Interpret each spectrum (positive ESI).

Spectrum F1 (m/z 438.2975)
> 50 % | 266.2840 [C18H36N+]
10–50 % | 267.2875,284.2943 [C18H38NO+],420.2869 [C21H43NO5P+],438.2985 [C21H45NO6P+ precursor]
≤ 10 % | 84.0810 [C5H10N+],109.1015,155.0103 [C3H8O5P+],285.2983,364.2608 [C18H39NO4P+],421.2900
Interpretation: Lipid LPE O-16:1 (C21H44NO6P, [M+H]+), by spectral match. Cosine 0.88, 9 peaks. Observed at 6.4 min.

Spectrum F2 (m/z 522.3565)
> 50 % | 104.1071 [C5H14NO+],184.0733 [C5H15NO4P+]
10–50 % | 86.0966 [C5H12N+]
≤ 10 % | 60.0811 [C3H10N+],65.9065,522.3554 [C26H53NO7P+ precursor]
Interpretation: LPC 18:1, C26H52NO7P, [M+H]+; lysophosphatidylcholine by its class-specific fragments. Observed at 6.4 min.

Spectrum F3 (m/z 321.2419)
> 50 % | 179.1431 [C12H19O+],321.2423 [C20H33O3+ precursor]
10–50 % | 123.0805 [C8H11O+],265.1797 [C16H25O3+]
≤ 10 % | 69.0703 [C5H9+],81.0702 [C6H9+],95.0854 [C7H11+],107.0859 [C8H11+],109.0650 [C7H9O+],121.1013 [C9H13+],149.0966,196.0541,216.0506,303.2309 [C20H31O2+]
Interpretation: Composition C20H33O3+; not identified further. Observed at 6.4 min.

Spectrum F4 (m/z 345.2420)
> 50 % | 137.0598 [C8H9O2+],177.0910 [C11H13O2+]
10–50 % | 161.0964 [C11H13O+],163.0759 [C10H11O2+],191.1065 [C12H15O2+],345.2422 [C22H33O3+ precursor]
≤ 10 % | 91.0907,104.0322,175.1114 [C12H15O+],193.1324
Interpretation: Composition C22H33O3+; not identified further. Observed at 6.5 min.

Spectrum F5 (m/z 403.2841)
> 50 % | 151.0755 [C9H11O2+],191.1067 [C12H15O2+]
10–50 % | 177.0919 [C11H13O2+],205.1217 [C13H17O2+]
≤ 10 % | 69.0704,81.0701 [C6H9+],95.0855 [C7H11+],152.0790,165.0917 [C10H13O2+],173.0957,403.2818 [C25H39O4+ precursor]
Interpretation: Composition C25H39O4+; not identified further. Observed at 6.5 min.

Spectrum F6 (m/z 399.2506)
> 50 % | 57.0703 [C4H9+],83.0855 [C6H11+],199.0730 [C6H16O5P+]
10–50 % | 55.0547 [C4H7+],64.9779,101.0961 [C6H13O+],143.0106 [C2H8O5P+],299.1609 [C12H28O6P+]
≤ 10 % | 95.0860 [C7H11+],98.9841 [H4O4P+],121.1017 [C9H13+],175.1490 [C13H19+],194.9353,212.0802
Interpretation: Composition C18H40O7P+; not identified further. Observed at 6.5 min.

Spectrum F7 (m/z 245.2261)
> 50 % | 245.2263 [C18H29+ precursor]
10–50 % | 93.0700 [C7H9+],95.0856 [C7H11+],107.0855 [C8H11+],109.1009 [C8H13+],119.0853 [C9H11+],121.1011 [C9H13+],133.1009 [C10H13+],147.1166 [C11H15+],161.1326 [C12H17+],163.1482 [C12H19+],175.1480 [C13H19+]
≤ 10 % | 78.9393,91.0546 [C7H7+]
Interpretation: Composition C18H29+; not identified further. Observed at 6.6 min.

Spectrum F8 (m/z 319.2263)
> 50 % | 255.2099 [C19H27+],273.2210 [C19H29O+],319.2252 [C20H31O3+ precursor]
10–50 % | 109.1011 [C8H13+],123.1167 [C9H15+],133.1010 [C10H13+],147.1166 [C11H15+],149.0960 [C10H13O+],151.1119 [C10H15O+],163.1115 [C11H15O+],193.1218 [C12H17O2+],301.2164 [C20H29O2+]
≤ 10 % | 93.0700 [C7H9+],199.1473 [C15H19+]
Interpretation: Ion C20H31O3+, likely [M+H]+ of C20H30O3; structure open. Observed at 6.6 min.
Possible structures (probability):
0.12 Isosteviol, CC12CCC3C(CCC4C(C)(C(=O)O)CCCC34C)(CC1=O)C2 as [M+H]+
0.09 Steviol, C=C1CC23CCC4C(C)(C(=O)O)CCCC4(C)C2CCC1(O)C3 as [M+H]+
0.07 C=C1CCC2C(C)(C(=O)O)CCCC2(C)C1CCC(=CCO)CO as [M+H-H2O]+
0.05 CC(C)C1=CC2(O)CCC3C(C)(C)CCCC34C(=O)OC24CC1 as [M+H]+
0.67 other

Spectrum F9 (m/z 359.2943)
> 50 % | 81.0701 [C6H9+],95.0856 [C7H11+],121.1011 [C9H13+],135.1168 [C10H15+],149.1325 [C11H17+],359.2946 [C24H39O2+ precursor]
10–50 % | 93.0699 [C7H9+],107.0856 [C8H11+],109.1013 [C8H13+],123.1168 [C9H15+],163.1481 [C12H19+],177.1274 [C12H17O+],181.1223 [C11H17O2+],195.1381 [C12H19O2+]
Interpretation: C24H40O3, seen as [M+H-H2O]+. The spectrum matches Lithocholic acid, CC(CCC(=O)O)C1CCC2C3CCC4CC(O)CCC4(C)C3CCC12C (MSI level 2). Observed at 6.6 min.

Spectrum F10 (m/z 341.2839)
> 50 % | 323.2733 [C24H35+],341.2849 [C24H37O+ precursor]
10–50 % | 81.0701 [C6H9+],95.0856 [C7H11+],109.1012 [C8H13+],121.1015 [C9H13+],135.1167 [C10H15+],145.1008 [C11H13+],147.1168 [C11H15+],159.1168 [C12H15+],173.1327 [C13H17+],187.1483 [C14H19+],213.1637 [C16H21+],227.1799 [C17H23+]
Interpretation: Composition C24H37O+; not identified further. Class: Steroids and steroid derivatives. Observed at 6.6 min.
Possible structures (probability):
0.04 CC(CCC=O)C1CCC2C3CCC4CC(O)CCC4(C)C3=CCC12C as [M+H-H2O]+
0.03 CC(=O)CCCC1CCC2C3CC=C4CC(O)CCC4(C)C3CCC12C as [M+H-H2O]+
0.03 Lithocholic acid, CC(CCC(=O)O)C1CCC2C3CCC4CC(O)CCC4(C)C3CCC12C as [M+H-2H2O]+
0.90 other

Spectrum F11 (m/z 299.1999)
> 50 % | 299.2014 [C20H27O2+ precursor]
10–50 % | 131.0857 [C10H11+],145.1013 [C11H13+],159.1170 [C12H15+],197.1329 [C15H17+],211.1476 [C16H19+],253.1956 [C19H25+]
≤ 10 % | 66.8934,109.1014 [C8H13+],147.1168 [C11H15+],155.0866 [C12H11+],171.1173 [C13H15+]
Interpretation: Composition C20H27O2+; not identified further. Observed at 6.6 min.

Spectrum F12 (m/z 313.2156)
> 50 % | 253.1951 [C19H25+]
10–50 % | 211.1480 [C16H19+],254.1988,313.2148 [C21H29O2+ precursor]
≤ 10 % | 95.0860 [C7H11+],155.0854 [C12H11+],159.1165 [C12H15+],173.1330 [C13H17+],183.1174,197.1325 [C15H17+],281.1900 [C20H25O+]
Interpretation: Composition C21H29O2+; not identified further. Class: Prenol lipids. Observed at 6.6 min.

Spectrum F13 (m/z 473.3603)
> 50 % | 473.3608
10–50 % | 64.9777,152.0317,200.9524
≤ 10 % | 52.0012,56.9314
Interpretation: Unknown. Observed at 6.7 min.

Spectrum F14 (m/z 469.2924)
> 50 % | 155.0105 [C3H8O5P+]
10–50 % | 98.9842 [H4O4P+],173.0212 [C3H10O6P+],229.0477 [C6H14O7P+]
≤ 10 % | 57.0706 [C4H9+],69.0704,71.0861 [C5H11+],83.0858,89.0600 [C4H9O2+],97.1016 [C7H13+]
Interpretation: [M+H]+ of LPG O-16:1, C22H45O8P. Observed at 6.7 min.

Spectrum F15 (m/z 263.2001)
> 50 % | 107.0855 [C8H11+],121.1015 [C9H13+],149.1325 [C11H17+],225.0434,263.2006 [C17H27O2+ precursor]
10–50 % | 81.0699 [C6H9+],93.0699 [C7H9+],95.0853 [C7H11+],109.1012 [C8H13+],133.1010 [C10H13+],135.1168 [C10H15+],223.0640,227.1800 [C17H23+],245.1905 [C17H25O+]
Interpretation: Composition C17H27O2+; not identified further. Observed at 6.8 min.

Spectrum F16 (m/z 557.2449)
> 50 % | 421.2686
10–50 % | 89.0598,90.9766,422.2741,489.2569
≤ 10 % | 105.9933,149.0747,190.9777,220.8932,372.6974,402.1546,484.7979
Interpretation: Unassigned. Observed at 6.8 min.

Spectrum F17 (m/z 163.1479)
> 50 % | 105.0336,107.0855 [C8H11+],163.1483 [C12H19+ precursor]
10–50 % | 79.0544 [C6H7+],81.0702 [C6H9+],93.0700 [C7H9+],95.0854 [C7H11+],100.0244,121.1015 [C9H13+],121.9566,135.1172 [C10H15+]
≤ 10 % | 67.0547 [C5H7+],69.0701 [C5H9+],135.0802
Interpretation: Composition C12H19+; not identified further. Observed at 6.8 min.

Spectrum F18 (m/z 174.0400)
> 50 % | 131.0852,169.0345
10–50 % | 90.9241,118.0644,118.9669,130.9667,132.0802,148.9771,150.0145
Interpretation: No annotation. Observed at 6.8 min.

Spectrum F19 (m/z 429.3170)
> 50 % | 115.0366 [C3H8NaO3+],429.3192 [C22H46NaO6+ precursor]
10–50 % | 149.0962 [C10H13O+]
Interpretation: Ion C22H46NaO6+, likely [M+Na]+ of C22H46O6; structure open. Observed at 6.8 min.

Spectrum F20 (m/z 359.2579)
> 50 % | 151.0755 [C9H11O2+],191.1066 [C12H15O2+]
10–50 % | 81.0700 [C6H9+],175.1118 [C12H15O+],177.0909 [C11H13O2+],189.1275 [C13H17O+],205.1225 [C13H17O2+],359.2576 [C23H35O3+ precursor]
≤ 10 % | 95.0856 [C7H11+],107.0854 [C8H11+],135.0806 [C9H11O+],161.0964 [C11H13O+],192.1098,217.1220 [C14H17O2+]
Interpretation: Composition C23H35O3+; not identified further. Observed at 6.8 min.

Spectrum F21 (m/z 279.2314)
> 50 % | 67.0546 [C5H7+],81.0701 [C6H9+],95.0856 [C7H11+],109.1012 [C8H13+],279.2320 [C18H31O2+ precursor]
10–50 % | 57.0703 [C4H9+],69.0702 [C5H9+],79.0545 [C6H7+],80.9482,93.0698 [C7H9+],107.0855 [C8H11+],121.1013 [C9H13+],123.1169 [C9H15+],135.1170 [C10H15+]
Interpretation: Composition C18H31O2+; not identified further. Class: Fatty Acyls. Observed at 6.8 min.

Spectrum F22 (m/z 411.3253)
> 50 % | 149.0964 [C10H13O+]
10–50 % | 95.0856 [C7H11+],411.3257 [C28H43O2+ precursor]
≤ 10 % | 80.9482,81.0700 [C6H9+],109.1012 [C8H13+],119.0856 [C9H11+],121.1010 [C9H13+],123.1164 [C9H15+],161.8471,173.1326 [C13H17+],205.1231 [C13H17O2+],210.8632,213.8873
Interpretation: Composition C28H43O2+; not identified further. Observed at 6.8 min.

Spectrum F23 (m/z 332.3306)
> 50 % | 91.0543 [C7H7+],332.3308 [C23H42N+ precursor]
10–50 % | 58.0656 [C3H8N+],240.2687 [C16H34N+]
≤ 10 % | 90.9582,91.1156,118.0725,237.7972,241.2716,328.9280
Interpretation: [M]+ of C23H42N: Benzyl-dimethyl-tetradecylammonium, CCCCCCCCCCCCCC[N+](C)(C)Cc1ccccc1, or an isomer much like it. Class: Benzene and substituted derivatives. Observed at 6.9 min.
Possible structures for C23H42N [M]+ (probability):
0.96 Benzyl-dimethyl-tetradecylammonium, CCCCCCCCCCCCCC[N+](C)(C)Cc1ccccc1
0.04 other

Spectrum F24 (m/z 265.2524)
> 50 % | 69.0703 [C5H9+],83.0857 [C6H11+],95.0856 [C7H11+],97.1012 [C7H13+],265.2525 [C18H33O+ precursor]
10–50 % | 55.0548 [C4H7+],67.0546 [C5H7+],81.0700 [C6H9+],109.1011 [C8H13+],111.1169 [C8H15+],121.1013 [C9H13+],135.1167 [C10H15+],149.1323 [C11H17+],247.2420 [C18H31+]
Interpretation: [M+H-H2O]+ of FA 18:1, C18H34O2; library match, given at the level the spectrum supports. Belongs to fatty acid. Observed at 6.9 min.

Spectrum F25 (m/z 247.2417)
> 50 % | 121.1012 [C9H13+],247.2419 [C18H31+ precursor]
10–50 % | 67.0545 [C5H7+],81.0701 [C6H9+],93.0699 [C7H9+],95.0855 [C7H11+],107.0856 [C8H11+],109.1012 [C8H13+],124.0869,135.1168 [C10H15+],149.1325 [C11H17+],163.1483 [C12H19+],177.1637 [C13H21+],191.1795 [C14H23+]
Interpretation: Composition C18H31+; not identified further. Observed at 7.0 min.

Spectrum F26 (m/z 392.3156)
> 50 % | 107.0492 [C7H7O+],168.1020 [C9H14NO2+]
10–50 % | 133.0648 [C9H9O+],392.3162 [C24H42NO3+ precursor]
≤ 10 % | 71.0859 [C5H11+],108.0522,150.0915 [C9H12NO+],151.0757 [C9H11O2+],169.1057,374.3065 [C24H40NO2+]
Interpretation: Ion C24H42NO3+, likely [M+H]+ of C24H41NO3; structure open. Observed at 7.0 min.
Possible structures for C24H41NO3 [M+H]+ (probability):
0.16 CCCCCCCCCCCCCCC(=O)NC(CO)Cc1ccc(O)cc1 (in silico)
0.84 other

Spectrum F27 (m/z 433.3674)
> 50 % | 415.3580 [C28H47O2+]
10–50 % | 57.0705 [C4H9+],69.0702 [C5H9+],71.0859 [C5H11+],83.0857 [C6H11+],95.0856 [C7H11+],97.1012 [C7H13+],109.1014 [C8H13+],133.1011 [C10H13+],165.0913 [C10H13O2+],199.1477 [C15H19+],215.1794 [C16H23+],217.1588 [C15H21O+],235.1687 [C15H23O2+]
Interpretation: Tentative composition C28H49O3+. Observed at 7.0 min.

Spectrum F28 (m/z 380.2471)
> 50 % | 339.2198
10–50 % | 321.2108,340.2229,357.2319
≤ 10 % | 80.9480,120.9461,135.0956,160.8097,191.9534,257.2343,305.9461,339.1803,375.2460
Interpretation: Unassigned. Observed at 7.0 min.

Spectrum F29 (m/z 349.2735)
> 50 % | 179.1431 [C12H19O+],349.2739 [C22H37O3+ precursor]
≤ 10 % | 71.0859,81.0701,95.0856 [C7H11+],109.0647 [C7H9O+],121.1011,123.0805 [C8H11O+],180.1462,293.2119,331.2620
Interpretation: Composition C22H37O3+; not identified further. Observed at 7.0 min.

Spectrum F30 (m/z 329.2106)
> 50 % | 187.1118 [C13H15O+]
10–50 % | 269.1900 [C19H25O+],329.2119 [C21H29O3+ precursor]
≤ 10 % | 171.0800 [C12H11O+],188.1153,199.1115 [C14H15O+],213.1276 [C15H17O+],227.1433 [C16H19O+]
Interpretation: Composition C21H29O3+; not identified further. Class: Prenol lipids. Observed at 7.0 min.

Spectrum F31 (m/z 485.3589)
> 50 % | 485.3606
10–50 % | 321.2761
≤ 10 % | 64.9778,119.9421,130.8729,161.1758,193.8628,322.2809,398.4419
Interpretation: No confident match or formula. Observed at 7.1 min.

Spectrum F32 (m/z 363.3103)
> 50 % | 89.0598
10–50 % | 57.0704 [C4H9+],71.0858 [C5H11+],85.1013 [C6H13+],133.0859,195.1226 [C8H19O5+]
≤ 10 % | 73.0652 [C4H9O+],90.9767,107.0705 [C4H11O3+],158.9644,177.1121,363.3081 [C20H43O5+ precursor]
Interpretation: C20H42O5, [M+H]+: 3,6,9,12-Tetraoxatetracosan-1-ol or an isomer (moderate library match). CCCCCCCCCCCCOCCOCCOCCOCCO Chain, branch and double-bond positions are not determined. Observed at 7.2 min.

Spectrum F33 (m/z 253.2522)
> 50 % | 57.0704 [C4H9+],71.0859 [C5H11+],81.0701 [C6H9+],141.1274 [C9H17O+]
10–50 % | 55.0549 [C4H7+],67.0546 [C5H7+],69.0702 [C5H9+],83.0858 [C6H11+],95.0855 [C7H11+],97.1013 [C7H13+],109.1013 [C8H13+],123.1168 [C9H15+],253.2525 [C17H33O+ precursor]
≤ 10 % | 111.1170 [C8H15+]
Interpretation: Composition C17H33O+; not identified further. Class: Fatty Acyls. Observed at 7.2 min.

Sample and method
Organism: Rattus norvegicus
Acquired on: Q Exactive
Preparation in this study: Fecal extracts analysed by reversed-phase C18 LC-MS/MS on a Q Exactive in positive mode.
Material: feces
Treatment: control diet
Setting: chronic disruption of rhythms
Dataset: ONR Primary - Rat - fecal
Keywords: ONR, Stool, metabolomics, sleep, GNPS
Repository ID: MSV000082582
